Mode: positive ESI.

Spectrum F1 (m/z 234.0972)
(74.0604,21) C3H8NO+
(85.0287,9) C4H5O2+
(86.0602,10) C4H8NO+
(87.0316,15)
(90.0551,35) C3H8NO2+
(97.0285,48) C5H5O2+
(98.0602,7) C5H8NO+
(99.0442,6) C5H7O2+
(102.0551,50) C4H8NO2+
(112.0395,22) C5H6NO2+
(122.0602,19) C7H8NO+
(124.0758,4) C7H10NO+
(126.0550,8) C6H8NO2+
(127.0391,16) C6H7O3+
(140.0707,7) C7H10NO2+
(143.0579,34)
(152.0708,7) C8H10NO2+
(161.0684,14)
(168.0658,21) C8H10NO3+
(170.0813,32) C8H12NO3+
(188.0919,51) C8H14NO4+
(206.1028,4) C8H16NO5+
(216.0871,100) C9H14NO5+
(234.0974,57) C9H16NO6+ (precursor)
-> Composition C9H16NO6+; not identified further. Likely class: Carboxylic acids and derivatives. Confidence 1.00. Eluted at 1.1 min.

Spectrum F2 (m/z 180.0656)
(79.0545,8) C6H7+
(80.0498,9) C5H6N+
(82.0139,6)
(100.0245,81)
(106.0653,25) C7H8N+
(108.0445,100) C6H6NO+
(118.0350,31)
(134.0602,39) C8H8NO+
(152.0709,53) C8H10NO2+
(156.9753,11)
(157.0349,7)
(162.0916,5)
(174.9865,13)
(180.0655,17) C9H10NO3+ (precursor)
-> Composition C9H10NO3+; not identified further. Confidence 1.00. Eluted at 0.8 min.

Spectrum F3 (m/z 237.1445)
(75.0920,7) C3H11N2+
(81.0337,11) C5H5O+
(84.9599,10)
(86.0602,20) C4H8NO+
(99.0918,59) C5H11N2+
(100.0758,11) C5H10NO+
(110.0602,8) C6H8NO+
(111.0919,5) C6H11N2+
(116.0707,4) C5H10NO2+
(129.1024,31) C6H13N2O+
(140.0708,7) C7H10NO2+
(158.0814,55) C7H12NO3+
(176.0920,100) C7H14NO4+
(201.1236,24) C9H17N2O3+
(218.9484,4)
(219.1344,62) C9H19N2O4+
(237.1449,37) C9H21N2O5+ (precursor)
-> C9H21N2O5+; most likely C9H20N2O5 as [M+H]+. No structure assigned. Likely class: Organooxygen compounds. Confidence 0.99. Eluted at 0.8 min.

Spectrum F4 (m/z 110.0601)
(80.0497,2) C5H6N+
(81.0338,1) C5H5O+
(82.0372,3)
(82.0654,19) C5H8N+
(83.0074,1)
(83.0493,3) C5H7O+
(86.9929,2)
(87.0042,6)
(92.0496,1) C6H6N+
(93.0337,1) C6H5O+
(100.0245,4)
(105.0034,11)
(110.0602,100) C6H8NO+ (precursor)
-> Composition C6H8NO+; not identified further. Confidence 0.99. Eluted at 0.6 min.

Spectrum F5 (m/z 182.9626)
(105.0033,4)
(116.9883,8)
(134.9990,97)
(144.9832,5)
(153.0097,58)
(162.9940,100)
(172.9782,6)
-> No annotation. Eluted at 0.8 min.

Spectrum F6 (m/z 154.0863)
(71.9297,6)
(72.9375,19)
(80.0497,18) C5H6N+
(82.0656,7) C5H8N+
(87.0443,5) C4H7O2+
(90.9478,17)
(94.0652,6) C6H8N+
(96.0809,28) C6H10N+
(98.0604,8) C5H8NO+
(108.0444,21) C6H6NO+
(108.0809,58) C7H10N+
(108.9585,9)
(109.9591,4)
(110.0602,24) C6H8NO+
(112.0755,5) C6H10NO+
(113.9639,21)
(124.0760,4) C7H10NO+
(125.9613,5)
(126.0551,12) C6H8NO2+
(126.0915,22) C7H12NO+
(131.9504,4)
(131.9743,16)
(135.9456,5)
(136.0759,67) C8H10NO+
(148.9769,6)
(149.9618,9)
(154.0864,100) C8H12NO2+ (precursor)
-> Composition C8H12NO2+; not identified further. Confidence 1.00. Eluted at 0.6 min.

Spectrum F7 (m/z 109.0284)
(79.0546,6)
(81.0337,100) C5H5O+
(81.0701,13)
(109.0285,32) C6H5O2+ (precursor)
-> Composition C6H5O2+; not identified further. Confidence 1.00. Eluted at 0.7 min.
Ranked candidates: 0.23 1,4-benzoquinone, O=C1C=CC(=O)C=C1 as [M+H]+; 0.15 1,2-Benzoquinone, O=C1C=CC=CC1=O as [M+H]+; 0.14 5-Hydroxymethyl-2-furancarboxaldehyde, O=Cc1ccc(CO)o1 as [M+H-H2O]+; 0.04 Pyrogallol, Oc1cccc(O)c1O as [M+H-H2O]+; 0.03 Hydroxyquinol, Oc1ccc(O)c(O)c1 as [M+H-H2O]+; 0.41 not listed

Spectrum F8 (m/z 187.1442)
(70.0655,5) C4H8N+
(84.0446,10) C4H6NO+
(84.0810,82) C5H10N+
(100.0758,9) C5H10NO+
(127.1231,55) C7H15N2+
(130.0865,14) C6H12NO2+
(142.0864,32) C7H12NO2+
(170.1178,82) C9H16NO2+
(187.1443,100) C9H19N2O2+ (precursor)
-> C9H19N2O2+; most likely C9H18N2O2 as [M+H]+. No structure assigned. Confidence 0.95. Eluted at 1.1 min.
Ranked candidates for C9H18N2O2 [M+H]+: 0.44 2-[1-(3-aminopropyl)pyrrolidin-2-yl]acetic acid, NCCCN1CCCC1CC(=O)O; 0.56 not listed

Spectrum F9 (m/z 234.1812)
(72.0811,100) C4H10N+
(84.9599,35)
(102.9703,11)
(118.0499,6) C4H8NO3+
(120.9808,6)
(146.0813,93) C6H12NO3+
(160.0971,6) C7H14NO3+
(163.1078,14) C6H15N2O3+
(206.9665,7)
(216.9511,26)
(217.1550,54) C10H21N2O3+
(234.1815,72) C10H24N3O3+ (precursor)
-> C10H24N3O3+; most likely C10H23N3O3 as [M+H]+. No structure assigned. Confidence 0.98. Eluted at 0.9 min.
Ranked candidates for C10H23N3O3 [M+H]+: 0.10 NCCCCNCCCNC(=O)C(O)CO (in silico); 0.07 NCCCNCCCCNC(=O)C(O)CO (in silico); 0.83 not listed

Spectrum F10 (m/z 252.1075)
(74.0604,13) C3H8NO+
(84.0446,5) C4H6NO+
(85.0286,11) C4H5O2+
(86.0603,10) C4H8NO+
(87.0318,5)
(88.0395,5) C3H6NO2+
(90.0551,28) C3H8NO2+
(97.0286,23) C5H5O2+
(98.0601,7) C5H8NO+
(102.0551,32) C4H8NO2+
(106.0500,25) C3H8NO3+
(112.0394,10) C5H6NO2+
(122.0601,16) C7H8NO+
(126.0551,4) C6H8NO2+
(127.0389,9) C6H7O3+
(132.0661,5) C5H10NO3+
(140.0708,5) C7H10NO2+
(143.0580,16)
(144.0660,5) C6H10NO3+
(152.0708,5) C8H10NO2+
(156.0657,4) C7H10NO3+
(161.0689,7)
(168.0657,25) C8H10NO3+
(170.0814,19) C8H12NO3+
(188.0920,35) C8H14NO4+
(198.0765,4) C9H12NO4+
(216.0871,89) C9H14NO5+
(234.0975,100) C9H16NO6+
-> C9H18NO7+; most likely C9H17NO7 as [M+H]+. No structure assigned. Likely class: Carboxylic acids and derivatives. Confidence 0.99. Eluted at 1.1 min.
Ranked candidates for C9H17NO7 [M+H]+: 0.17 N-(1-Deoxy-1-fructosyl)alanine, CC(NCC1(O)OC(CO)C(O)C1O)C(=O)O; 0.11 N-(1-deoxy-fructopyranos-1-yl)-alanine betaine, CC(NCC1(O)OCC(O)C(O)C1O)C(=O)O; 0.06 CC(NCC(=O)C(O)C(O)C(O)CO)C(=O)O; 0.04 CC(NC(C=O)C(O)C(O)C(O)CO)C(=O)O; 0.04 CC(NC1(CO)OCC(O)C(O)C1O)C(=O)O; 0.58 not listed

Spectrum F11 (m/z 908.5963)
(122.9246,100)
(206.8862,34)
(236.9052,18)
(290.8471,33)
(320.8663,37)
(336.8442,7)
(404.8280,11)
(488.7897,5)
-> No confident match or formula. Eluted at 0.9 min.

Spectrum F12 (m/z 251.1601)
(70.0655,6) C4H8N+
(72.0811,100) C4H10N+
(84.0810,9) C5H10N+
(154.0864,4) C8H12NO2+
(198.1127,32) C10H16NO3+
(215.1395,17) C10H19N2O3+
(216.1235,35) C10H18NO4+
(233.1499,12) C10H21N2O4+
(234.1340,8) C10H20NO5+
(251.1604,45) C10H23N2O5+ (precursor)
-> C10H23N2O5+; most likely C10H22N2O5 as [M+H]+. No structure assigned. Likely class: Organooxygen compounds. Confidence 1.00. Eluted at 0.8 min.
Ranked candidates for C10H22N2O5 [M+H]+: 0.05 NCCCCNCC(=O)C(O)C(O)C(O)CO (in silico); 0.04 NCCCCNC1C(O)OC(CO)C(O)C1O (in silico); 0.04 NCCCCNCC1(O)OC(CO)C(O)C1O (in silico); 0.03 NCCCCNC(C=O)C(O)C(O)C(O)CO (in silico); 0.84 not listed

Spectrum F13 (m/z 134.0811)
(70.0655,65) C4H8N+
(71.0495,100) C4H7O+
(88.0758,53) C4H10NO+
(116.0707,6) C5H10NO2+
(134.0813,12) C5H12NO3+ (precursor)
-> Composition C5H12NO3+; not identified further. Likely class: Carboxylic acids and derivatives. Confidence 1.00. Eluted at 1.1 min.

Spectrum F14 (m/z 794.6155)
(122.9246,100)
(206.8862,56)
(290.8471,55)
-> Unassigned. Eluted at 1.0 min.

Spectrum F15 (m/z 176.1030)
(70.0655,100) C4H8N+
(71.0495,16)
(86.0602,5) C4H8NO+
(98.0601,6)
(112.0759,4)
(113.0710,93) C5H9N2O+
(114.0551,19) C5H8NO2+
(115.0867,21) C5H11N2O+
(116.0708,17) C5H10NO2+ (piece *CCCC(N)C(=O)O)
(117.0547,7)
(130.0865,5)
(130.0975,32) C5H12N3O+
(134.0812,5)
(158.0814,10)
(159.0767,90) C6H11N2O3+
(176.1033,33) C6H14N3O3+ (precursor)
-> [M+H]+ of Citrulline (C6H13N3O3); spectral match. NC(=O)NCCCC(N)C(=O)O. Class: Organic acids and derivatives > Carboxylic acids and derivatives. Eluted at 1.1 min.

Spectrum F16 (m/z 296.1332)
(70.0655,15) C4H8N+
(71.0495,35) C4H7O+
(85.0286,7) C4H5O2+
(88.0758,12) C4H10NO+
(96.0445,21) C5H6NO+
(97.0285,10) C5H5O2+
(116.0707,15) C5H10NO2+
(127.0391,11) C6H7O3+
(128.0708,6) C6H10NO2+
(134.0813,33) C5H12NO3+
(143.0579,6)
(144.0657,9) C6H10NO3+
(146.0812,9) C6H12NO3+
(161.0684,4)
(162.0763,20) C6H12NO4+
(194.0813,11) C10H12NO3+
(212.0920,54) C10H14NO4+
(232.1182,7) C10H18NO5+
(242.1024,6) C11H16NO5+
(260.1128,54) C11H18NO6+
(278.1232,100) C11H20NO7+
(296.1335,9) C11H22NO8+ (precursor)
-> C11H22NO8+; most likely C11H21NO8 as [M+H]+. No structure assigned. Confidence 0.99. Eluted at 1.2 min.

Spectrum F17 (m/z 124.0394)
(79.0545,2)
(80.0497,7) C5H6N+
(81.0576,1)
(81.0701,1)
(82.0653,2)
(96.0445,10) C5H6NO+
(96.0808,4)
(97.0077,1)
(97.0285,1) C5H5O2+
(106.0655,1)
(109.0524,1)
(112.0395,7)
(118.9635,1)
(119.0192,1)
(124.0395,100) C6H6NO2+ (precursor)
-> Composition C6H6NO2+; not identified further. Possibly formed in the source. Confidence 0.92. Eluted at 0.8 min.

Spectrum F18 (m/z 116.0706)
(70.0655,100) C4H8N+
(71.0495,28) C4H7O+
(88.0758,15) C4H10NO+
(98.0602,8) C5H8NO+
(116.0707,23) C5H10NO2+ (precursor)
-> Composition C5H10NO2+; not identified further. Likely class: Carboxylic acids and derivatives. Confidence 1.00. Eluted at 1.1 min.

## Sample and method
Source given for the study: Solanum lycopersicum
MS platform: Q Exactive
Sample metadata: material: soil; extract: methanol-water (1:1); method: Scherzo column, positive ESI, Q Exactive
Dataset: Tomato Endophyte Positive Mode
Accession: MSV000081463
